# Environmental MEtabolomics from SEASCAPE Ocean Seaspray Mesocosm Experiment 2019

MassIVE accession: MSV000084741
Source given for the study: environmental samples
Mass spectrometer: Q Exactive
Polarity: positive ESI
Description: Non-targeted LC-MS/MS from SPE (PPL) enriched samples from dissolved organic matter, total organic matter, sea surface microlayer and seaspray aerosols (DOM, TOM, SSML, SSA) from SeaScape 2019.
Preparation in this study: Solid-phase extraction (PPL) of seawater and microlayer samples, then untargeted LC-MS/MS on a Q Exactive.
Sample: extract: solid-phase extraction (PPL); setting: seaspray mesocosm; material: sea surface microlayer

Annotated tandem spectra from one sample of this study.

spec = Spectrum(id=1, z="1+", prec_mz=226.1799, retention_time_s=889, mz=np.array([67.0541, 78.1012, 81.0697, 83.0853, 93.0696, 95.0852, 97.1005, 107.0854, 111.0800, 121.1009, 124.1120, 163.1477, 166.8573, 173.1318, 179.9937, 180.1743, 197.7748, 198.1849, 207.9877, 208.1698, 210.9209, 226.1796]), ab=np.array([10.75, 9.63, 26.79, 37.43, 16.02, 37.34, 10.01, 22.32, 15.05, 26.21, 13.26, 86.43, 10.63, 18.41, 25.98, 99.82, 12.52, 20.37, 18.17, 22.44, 26.95, 100.00]), annotation=["C5H7+", "", "C6H9+", "C6H11+", "C7H9+", "C7H11+", "C7H13+", "C8H11+", "C7H11O+", "C9H13+", "C8H14N+", "C12H19+", "", "C13H17+", "", "C12H22N+", "", "C12H24NO+", "", "C13H22NO+", "", "C13H24NO2+ precursor"])
ID: The ion is C13H24NO2+. Estimated probability 1.00.

spec = Spectrum(id=2, z="1+", prec_mz=287.1641, retention_time_s=894, mz=np.array([83.0488, 137.0963, 149.0595, 151.0746, 161.0960, 177.0672, 177.0902, 189.0903, 191.0691, 191.1057, 203.0712, 203.1065, 205.1218, 217.1225, 227.1426, 229.1221, 231.1004, 245.1527, 259.1677, 265.8776, 269.1530, 287.1676]), ab=np.array([45.92, 22.88, 100.00, 7.45, 4.03, 41.99, 8.97, 8.55, 4.21, 6.68, 7.64, 35.33, 14.48, 4.43, 4.13, 9.45, 10.69, 15.10, 5.50, 4.17, 4.57, 23.32]), annotation=["C5H7O+", "C9H13O+", "C9H9O2+", "C9H11O2+", "C11H13O+", "", "C11H13O2+", "C12H13O2+", "C11H11O3+", "C12H15O2+", "", "C13H15O2+", "C13H17O2+", "C14H17O2+", "C16H19O+", "C15H17O2+", "C14H15O3+", "C16H21O2+", "C17H23O2+", "", "C18H21O2+", ""])
ID: The ion is C18H23O3+. Estimated probability 1.00.

spec = Spectrum(id=3, z="1+", prec_mz=209.1170, retention_time_s=899, mz=np.array([56.9433, 60.0764, 83.0483, 87.8665, 100.1110, 109.0276, 111.0437, 125.0584, 135.0428, 149.0810, 149.0945, 153.0543, 163.1114, 171.7961, 181.1091, 181.1219, 191.0677, 191.1062, 193.0852, 197.8064, 203.9662, 209.1165]), ab=np.array([1.63, 1.44, 2.85, 1.65, 3.01, 3.26, 8.48, 6.43, 2.27, 3.06, 3.47, 9.91, 7.45, 1.68, 1.79, 13.75, 1.58, 13.51, 2.06, 1.92, 1.76, 100.00]), annotation=["", "", "C5H7O+", "", "", "C6H5O2+", "C6H7O2+", "C7H9O2+", "C8H7O2+", "", "", "C8H9O3+", "C11H15O+", "", "", "C11H17O2+", "", "C12H15O2+", "C11H13O3+", "", "", "C12H17O3+ precursor"])
ID: The ion is C12H17O3+. Estimated probability 0.99.

spec = Spectrum(id=4, z="1+", prec_mz=237.1120, retention_time_s=899, mz=np.array([111.0434, 111.0800, 125.0592, 129.0540, 135.0438, 153.0542, 163.0386, 163.1110, 173.0958, 177.0899, 181.0487, 181.1219, 183.0276, 191.1066, 193.0479, 195.1009, 201.9210, 203.9381, 204.0557, 209.1167, 213.9210, 219.1002]), ab=np.array([29.29, 10.58, 7.77, 9.17, 5.65, 53.20, 6.00, 5.87, 9.96, 9.85, 15.83, 9.42, 6.11, 35.28, 5.98, 5.89, 9.00, 12.72, 7.76, 100.00, 18.16, 16.14]), annotation=["C6H7O2+", "C7H11O+", "C7H9O2+", "C6H9O3+", "C8H7O2+", "C8H9O3+", "C9H7O3+", "C11H15O+", "C12H13O+", "C11H13O2+", "C9H9O4+", "C11H17O2+", "", "C12H15O2+", "", "C11H15O3+", "", "", "", "C12H17O3+", "", "C13H15O3+"])
ID: The ion is C13H17O4+. Estimated probability 1.00.

spec = Spectrum(id=5, z="1+", prec_mz=193.1222, retention_time_s=902, mz=np.array([58.0648, 63.0179, 77.0921, 122.9179, 130.1008, 135.0439, 150.0275, 152.1091, 176.0701, 179.0854, 180.9825]), ab=np.array([8.29, 13.65, 7.88, 9.25, 8.92, 100.00, 15.31, 9.60, 9.01, 9.89, 10.61]), annotation=["", "", "", "", "", "C8H7O2+", "", "", "", "", ""])
ID: Ion C12H17O2+, likely [M+H]+ of C12H16O2; structure open. Estimated probability 0.94.
Possible structures for C12H16O2 [M+H]+ (probability): Benzyl isovalerate, CC(C)CC(=O)OCc1ccccc1: 0.35; 1-Ethoxy-2-methoxy-4-(1-propenyl)benzene, CC=Cc1ccc(OCC)c(OC)c1: 0.04; none of these: 0.61

spec = Spectrum(id=6, z="1+", prec_mz=214.1257, retention_time_s=912, mz=np.array([57.0696, 71.0852, 102.0004, 214.1256]), ab=np.array([5.88, 11.01, 100.00, 43.82]), annotation=["C4H9+ (*CCCC)", "C5H11+ (*CCCCC)", "C3H4NOS+", "C11H20NOS+ precursor"])
ID: Best structure, with high confidence: Octhilinone, CCCCCCCCn1sccc1=O (C11H19NOS, [M+H]+). Estimated probability 0.97.
Possible structures for C11H19NOS [M+H]+ (probability): Octhilinone, CCCCCCCCn1sccc1=O: 0.97; none of these: 0.03

spec = Spectrum(id=7, z="1+", prec_mz=228.1956, retention_time_s=919, mz=np.array([67.0539, 69.0697, 81.0695, 83.0852, 93.0696, 95.0852, 97.0646, 97.1007, 107.0853, 109.1008, 111.0802, 119.0849, 123.1163, 133.1009, 137.0961, 147.1162, 149.1320, 151.1481, 175.1480, 193.1581, 210.1848, 228.1964]), ab=np.array([15.61, 9.10, 36.38, 40.55, 11.15, 100.00, 9.58, 23.82, 8.64, 71.29, 8.11, 14.69, 13.61, 20.69, 10.52, 12.81, 9.03, 11.72, 48.00, 16.44, 48.41, 9.31]), annotation=["C5H7+", "C5H9+", "C6H9+", "C6H11+", "C7H9+", "C7H11+", "C6H9O+", "C7H13+", "C8H11+", "C8H13+", "C7H11O+", "C9H11+", "C9H15+", "C10H13+", "", "C11H15+", "C11H17+", "C11H19+", "C13H19+", "C13H21O+", "C13H24NO+", "C13H26NO2+ precursor"])
ID: The ion is C13H26NO2+. Class: Fatty Acyls. Estimated probability 1.00.

spec = Spectrum(id=8, z="1+", prec_mz=209.1897, retention_time_s=926, mz=np.array([57.0698, 83.0490, 83.0852, 85.1008, 95.0851, 97.0640, 97.1007, 107.0851, 109.1007, 111.0800, 121.1006, 123.1167, 125.0958, 135.1165, 139.1115, 149.0818, 149.1319, 151.1476, 153.1270, 167.1427, 191.1789, 209.1896]), ab=np.array([1.82, 1.35, 4.57, 9.11, 8.98, 2.27, 1.62, 5.44, 6.32, 4.12, 3.56, 2.15, 11.74, 13.32, 2.61, 1.33, 1.75, 2.46, 19.53, 13.81, 4.45, 100.00]), annotation=["C4H9+", "C5H7O+", "C6H11+", "C6H13+", "C7H11+", "C6H9O+", "C7H13+", "C8H11+", "C8H13+", "C7H11O+", "C9H13+", "C9H15+", "C8H13O+", "C10H15+", "C9H15O+", "", "C11H17+", "C11H19+", "C10H17O+", "C11H19O+", "C14H23+", "C14H25O+ precursor"])
ID: The ion is C14H25O+. Estimated probability 1.00.
Possible structures for C14H26O2 [M+H-H2O]+ (probability): 2,4,7,9-Tetramethyl-5-decyne-4,7-diol, CC(C)CC(C)(O)C#CC(C)(O)CC(C)C: 0.30; none of these: 0.70

spec = Spectrum(id=9, z="1+", prec_mz=250.2162, retention_time_s=929, mz=np.array([83.0848, 93.0691, 97.0748, 107.0850, 110.0957, 111.0910, 121.1010, 122.0957, 124.0751, 124.1113, 135.1165, 138.0910, 149.1320, 152.1429, 165.1507, 166.1581, 191.1791, 194.1533, 205.0966, 208.2056, 209.1896, 250.2159]), ab=np.array([2.18, 2.30, 1.44, 5.23, 1.88, 2.01, 4.89, 3.19, 2.36, 1.91, 23.74, 24.60, 4.10, 8.10, 2.20, 1.93, 14.36, 2.12, 6.68, 100.00, 5.73, 59.42]), annotation=["", "", "", "C8H11+", "", "", "C9H13+", "", "", "", "C10H15+", "C8H12NO+", "C11H17+", "C10H18N+", "", "", "C14H23+", "", "", "C14H26N+", "C14H25O+", "C16H28NO+ precursor"])
ID: The ion is C16H28NO+. Estimated probability 0.99.

spec = Spectrum(id=10, z="1+", prec_mz=191.1792, retention_time_s=929, mz=np.array([54.9352, 69.0696, 70.0391, 70.9263, 83.0853, 86.0508, 93.0687, 95.0847, 99.1019, 100.0392, 107.0852, 109.1002, 121.1008, 123.1156, 135.1166, 145.1000, 149.1320, 173.0940, 191.1793]), ab=np.array([1.83, 2.33, 1.91, 1.91, 8.58, 2.16, 3.99, 3.12, 3.20, 1.76, 11.82, 6.98, 28.27, 4.00, 100.00, 3.66, 14.34, 3.70, 56.54]), annotation=["", "", "", "", "C6H11+", "", "", "", "", "", "C8H11+", "C8H13+", "C9H13+", "C9H15+", "C10H15+", "", "C11H17+", "", "C14H23+ precursor"])
ID: The ion is C14H23+. Estimated probability 1.00.
Possible structures for C14H24O [M+H-H2O]+ (probability): CC(C)=CC1(O)C2(C)CCC(C2)C1(C)C: 0.04; 2-methyl-4-(2,6,6-trimethylcyclohexen-1-yl)but-3-en-2-ol, CC1=C(C=CC(C)(C)O)C(C)(C)CCC1: 0.04; 1,2,3,3,5,6-hexamethylbicyclo[2.2.2]oct-5-en-2-ol, CC1=C(C)C2(C)CCC1C(C)(C)C2(C)O: 0.03; none of these: 0.89

spec = Spectrum(id=11, z="1+", prec_mz=268.0966, retention_time_s=937, mz=np.array([184.1125, 212.1069, 213.1104, 240.1019, 268.0968]), ab=np.array([1.02, 11.98, 1.59, 2.12, 100.00]), annotation=["C13H14N+", "C14H14NO+", "", "C15H14NO2+", "C16H14NO3+ precursor"])
ID: The ion is C16H14NO3+. Estimated probability 0.99.
Possible structures for C16H15NO4 [M+H-H2O]+ (probability): Coumarin 343, O=C(O)c1cc2cc3c4c(c2oc1=O)CCCN4CCC3: 0.30; none of these: 0.70

spec = Spectrum(id=12, z="1+", prec_mz=194.1174, retention_time_s=953, mz=np.array([71.0377, 98.9135, 126.9900, 135.0439, 149.0588, 179.0832, 194.1177]), ab=np.array([3.27, 3.56, 3.33, 36.21, 5.15, 4.34, 100.00]), annotation=["", "", "", "C8H7O2+", "C9H9O2+", "", "C11H16NO2+ precursor"])
ID: The ion is C11H16NO2+. Estimated probability 0.98.

spec = Spectrum(id=13, z="1+", prec_mz=227.1751, retention_time_s=963, mz=np.array([56.0658, 63.9840, 74.9463, 100.1117, 119.8594, 161.9610, 183.1846, 209.1646, 227.1752]), ab=np.array([3.33, 4.00, 4.07, 100.00, 3.74, 3.89, 3.83, 42.04, 84.57]), annotation=["", "", "", "C6H14N+", "", "", "", "C12H21N2O+", "C12H23N2O2+ precursor"])
ID: The ion is C12H23N2O2+. Estimated probability 0.97.

spec = Spectrum(id=14, z="1+", prec_mz=465.2816, retention_time_s=974, mz=np.array([64.9072, 68.9736, 83.0404, 103.9786, 122.9921, 133.9790, 303.1913, 321.1671, 321.2032, 339.1776, 353.2074, 359.2556, 361.1966, 377.2644, 387.8650, 405.2604, 447.2707, 449.7551, 465.2812]), ab=np.array([3.58, 3.31, 3.25, 3.27, 3.52, 3.95, 20.41, 24.32, 44.41, 7.51, 3.65, 3.93, 7.32, 3.75, 4.28, 3.48, 100.00, 3.43, 81.15]), annotation=["", "", "", "", "", "", "C17H28NaO3+", "C16H26NaO5+", "C17H30NaO4+", "C16H28NaO6+", "", "", "C19H30NaO5+", "", "", "", "C24H40NaO6+", "", "C24H42NaO7+ precursor"])
ID: Ion C24H42NaO7+, likely [M+Na]+ of C24H42O7; structure open. Estimated probability 0.97.

spec = Spectrum(id=15, z="1+", prec_mz=194.1173, retention_time_s=984, mz=np.array([70.0948, 76.9199, 135.0437, 194.1172]), ab=np.array([3.07, 2.96, 43.48, 100.00]), annotation=["", "", "C8H7O2+", "C11H16NO2+ precursor"])
ID: The ion is C11H16NO2+. Estimated probability 0.99.

spec = Spectrum(id=16, z="1+", prec_mz=537.3027, retention_time_s=985, mz=np.array([115.1382, 167.1762, 212.2249, 239.0871, 277.1755, 303.1529, 303.1912, 309.1317, 321.1684, 321.2022, 328.7890, 385.2693, 393.1873, 411.1951, 416.2292, 429.2599, 433.2174, 447.2684, 481.7012, 501.2773, 519.2912, 537.3025]), ab=np.array([2.18, 2.31, 2.15, 3.87, 2.41, 3.34, 16.42, 8.81, 3.45, 14.77, 2.29, 8.54, 18.54, 4.45, 2.50, 30.86, 3.46, 4.65, 2.14, 2.54, 100.00, 26.71]), annotation=["", "", "", "", "", "", "", "C16H21O6+", "", "C17H30NaO4+", "", "C23H38NaO3+", "C19H30NaO7+", "", "", "C24H38NaO5+", "", "", "", "", "C27H44NaO8+", "C27H46NaO9+ precursor"])
ID: Ion C27H46NaO9+, likely [M+Na]+ of C27H46O9; structure open. Estimated probability 0.98.

spec = Spectrum(id=17, z="1+", prec_mz=219.1125, retention_time_s=993, mz=np.array([131.0725, 158.0959, 160.0615, 163.0499, 173.1195, 177.0654, 185.1072, 187.0861, 189.0781, 189.1131, 201.1002, 202.1096, 204.0887, 205.1091, 219.1122]), ab=np.array([7.42, 8.51, 1.00, 1.78, 12.49, 4.09, 1.56, 82.57, 2.28, 1.08, 1.04, 5.71, 22.44, 11.66, 100.00]), annotation=["", "C11H12N+", "", "", "", "C9H9N2O2+", "", "C11H11N2O+", "", "", "", "", "C11H12N2O2+•", "", "C12H15N2O2+ precursor"])
ID: Ion C12H15N2O2+, likely [M+H]+ of C12H14N2O2; structure open. Estimated probability 0.95.
Possible structures for C12H14N2O2 [M+H]+ (probability): 2,2,4-trimethyl-6-nitro-1H-quinoline, CC1=CC(C)(C)Nc2ccc([N+](=O)[O-])cc21: 0.31; 2,2,4-trimethyl-7-nitro-1H-quinoline, CC1=CC(C)(C)Nc2cc([N+](=O)[O-])ccc21: 0.21; 1,3,3-trimethyl-2-methylidene-5-nitroindole, C=C1N(C)c2ccc([N+](=O)[O-])cc2C1(C)C: 0.06; none of these: 0.42

spec = Spectrum(id=18, z="1+", prec_mz=253.1796, retention_time_s=1021, mz=np.array([57.0696, 95.0491, 97.0281, 99.0439, 113.0596, 123.0440, 137.0956, 141.0544, 151.1113, 179.1063, 197.1169, 208.0957, 253.1803]), ab=np.array([2.80, 1.32, 4.85, 1.67, 1.04, 5.33, 2.19, 58.98, 3.18, 17.66, 100.00, 1.88, 2.09]), annotation=["", "", "C5H5O2+", "", "", "C7H7O2+", "", "C7H9O3+", "", "C11H15O2+", "C11H17O3+", "", "C15H25O3+ precursor"])
ID: Ion C15H25O3+, likely [M+H]+ of C15H24O3; structure open. Estimated probability 0.94.
Possible structures for C15H24O3 [M+H]+ (probability): 5,7-ditert-butyl-8-oxabicyclo[3.2.1]octane-3,6-dione, CC(C)(C)C1C(=O)C2(C(C)(C)C)CC(=O)CC1O2: 0.09; CC(C)(C)CC(=O)C=CC=CC(=O)OC(C)(C)C (in silico): 0.04; none of these: 0.87

spec = Spectrum(id=19, z="1+", prec_mz=197.1169, retention_time_s=1022, mz=np.array([57.0697, 93.0691, 95.0487, 97.0281, 99.0194, 99.0438, 107.0852, 109.1007, 113.0595, 123.0439, 133.1009, 135.1171, 137.0956, 137.9000, 141.0543, 151.1114, 161.0957, 169.1014, 179.1064, 185.0378, 187.0542, 197.1165]), ab=np.array([8.21, 3.53, 12.38, 27.05, 1.99, 13.83, 7.54, 3.93, 3.42, 27.86, 6.48, 11.42, 9.68, 2.11, 100.00, 17.81, 7.53, 3.34, 91.65, 3.22, 4.37, 68.02]), annotation=["C4H9+", "", "C6H7O+", "C5H5O2+", "", "C5H7O2+", "C8H11+", "", "", "C7H7O2+", "C10H13+", "C10H15+", "C9H13O+", "", "C7H9O3+", "C10H15O+", "C11H13O+", "", "C11H15O2+", "", "", "C11H17O3+ precursor"])
ID: The ion is C11H17O3+. Estimated probability 1.00.

spec = Spectrum(id=20, z="1+", prec_mz=539.2089, retention_time_s=1025, mz=np.array([91.0055, 176.1367, 195.0627, 281.0988, 320.2505, 336.9563, 367.1346, 453.1735, 539.2112]), ab=np.array([6.45, 6.26, 33.15, 100.00, 5.64, 6.39, 49.32, 20.53, 11.66]), annotation=["", "", "C8H12NaO4+", "C12H18NaO6+", "", "", "C16H24NaO8+", "C22H29O10+", "C24H36NaO12+ precursor"])
ID: The ion is C24H36NaO12+. Estimated probability 1.00.

spec = Spectrum(id=21, z="1+", prec_mz=193.1220, retention_time_s=1026, mz=np.array([56.9486, 65.9450, 83.0567, 126.9884, 135.0437, 148.1587, 171.8923, 185.0213]), ab=np.array([7.69, 7.21, 6.86, 7.86, 100.00, 8.56, 7.40, 7.45]), annotation=["", "", "", "", "C8H7O2+", "", "", ""])
ID: Ion C12H17O2+, likely [M+H]+ of C12H16O2; structure open. Estimated probability 0.95.
Possible structures for C12H16O2 [M+H]+ (probability): Benzyl isovalerate, CC(C)CC(=O)OCc1ccccc1: 0.35; 2-hydroxy-5-(3-methylbutyl)benzaldehyde, CC(C)CCc1ccc(O)c(C=O)c1: 0.04; none of these: 0.61

spec = Spectrum(id=22, z="1+", prec_mz=229.2271, retention_time_s=1042, mz=np.array([57.0696, 74.0962, 130.1588, 151.0387, 156.1384, 229.2269]), ab=np.array([3.38, 2.33, 100.00, 1.68, 5.35, 11.66]), annotation=["", "", "C8H20N+", "", "C9H18NO+", "C13H29N2O+ precursor"])
ID: Ion C13H29N2O+, likely [M+H]+ of C13H28N2O; structure open. Estimated probability 0.99.
Possible structures for C13H28N2O [M+H]+ (probability): 1,1,3-tributylurea, CCCCNC(=O)N(CCCC)CCCC: 0.28; none of these: 0.72

spec = Spectrum(id=23, z="1+", prec_mz=332.3308, retention_time_s=1049, mz=np.array([58.0650, 68.0604, 90.9361, 91.0538, 91.8679, 97.9281, 99.9929, 103.8684, 103.8770, 123.8601, 127.1172, 240.2682, 240.8912, 241.9461, 266.9092, 280.9267, 311.9882, 332.3305]), ab=np.array([3.60, 1.07, 0.85, 27.69, 0.82, 0.91, 0.93, 1.01, 0.91, 1.11, 1.03, 44.51, 0.91, 0.95, 0.94, 1.04, 0.89, 100.00]), annotation=["C3H8N+", "", "", "C7H7+", "", "", "", "", "", "", "", "C16H34N+", "", "", "", "", "", "C23H42N+ precursor"])
ID: [M]+ of C23H42N: Benzyl-dimethyl-tetradecylammonium, CCCCCCCCCCCCCC[N+](C)(C)Cc1ccccc1, or an isomer much like it. Class: Benzene and substituted derivatives. Estimated probability 0.93.
Possible structures for C23H42N [M]+ (probability): Benzyl-dimethyl-tetradecylammonium, CCCCCCCCCCCCCC[N+](C)(C)Cc1ccccc1: 0.93; none of these: 0.07

spec = Spectrum(id=24, z="1+", prec_mz=356.2791, retention_time_s=1051, mz=np.array([81.0695, 95.0852, 109.1009, 113.0955, 114.1275, 121.1004, 123.1163, 133.1007, 167.1423, 168.1383, 186.1485, 210.1487, 225.1297, 261.2202, 278.2474, 279.2294, 296.2578, 314.2683, 320.2584, 338.2675, 338.3410, 356.2799]), ab=np.array([12.93, 23.41, 25.15, 11.11, 5.28, 6.98, 10.26, 8.46, 7.69, 52.65, 100.00, 25.97, 5.83, 14.51, 20.27, 19.41, 98.57, 10.88, 7.73, 12.71, 8.42, 14.38]), annotation=["C6H9+", "C7H11+", "C8H13+", "C7H13O+", "C7H16N+", "C9H13+", "C9H15+", "C10H13+", "C11H19O+", "C10H18NO+", "C10H20NO2+", "C12H20NO2+", "", "C18H29O+", "C18H32NO+", "", "C18H34NO2+", "C18H36NO3+", "C20H34NO2+", "C20H36NO3+", "", "C20H38NO4+ precursor"])
ID: The ion is C20H38NO4+. Estimated probability 0.98.

spec = Spectrum(id=25, z="1+", prec_mz=271.2417, retention_time_s=1063, mz=np.array([81.0691, 95.0855, 107.0845, 109.1004, 119.0844, 121.1008, 123.1161, 135.1167, 145.0999, 147.1166, 149.1311, 159.1169, 161.1313, 163.1467, 173.1319, 175.1467, 187.1475, 189.1625, 201.1639, 215.1788, 229.1935, 271.2413]), ab=np.array([6.43, 8.80, 5.59, 6.27, 4.79, 7.48, 7.12, 9.22, 6.68, 12.01, 4.70, 7.57, 7.51, 6.05, 8.94, 5.51, 10.92, 4.95, 11.19, 19.59, 6.30, 100.00]), annotation=["C6H9+", "C7H11+", "C8H11+", "C8H13+", "C9H11+", "C9H13+", "C9H15+", "C10H15+", "C11H13+", "C11H15+", "C11H17+", "C12H15+", "C12H17+", "", "C13H17+", "C13H19+", "C14H19+", "C14H21+", "C15H21+", "C16H23+", "C17H25+", "C20H31+ precursor"])
ID: The ion is C20H31+. Estimated probability 1.00.
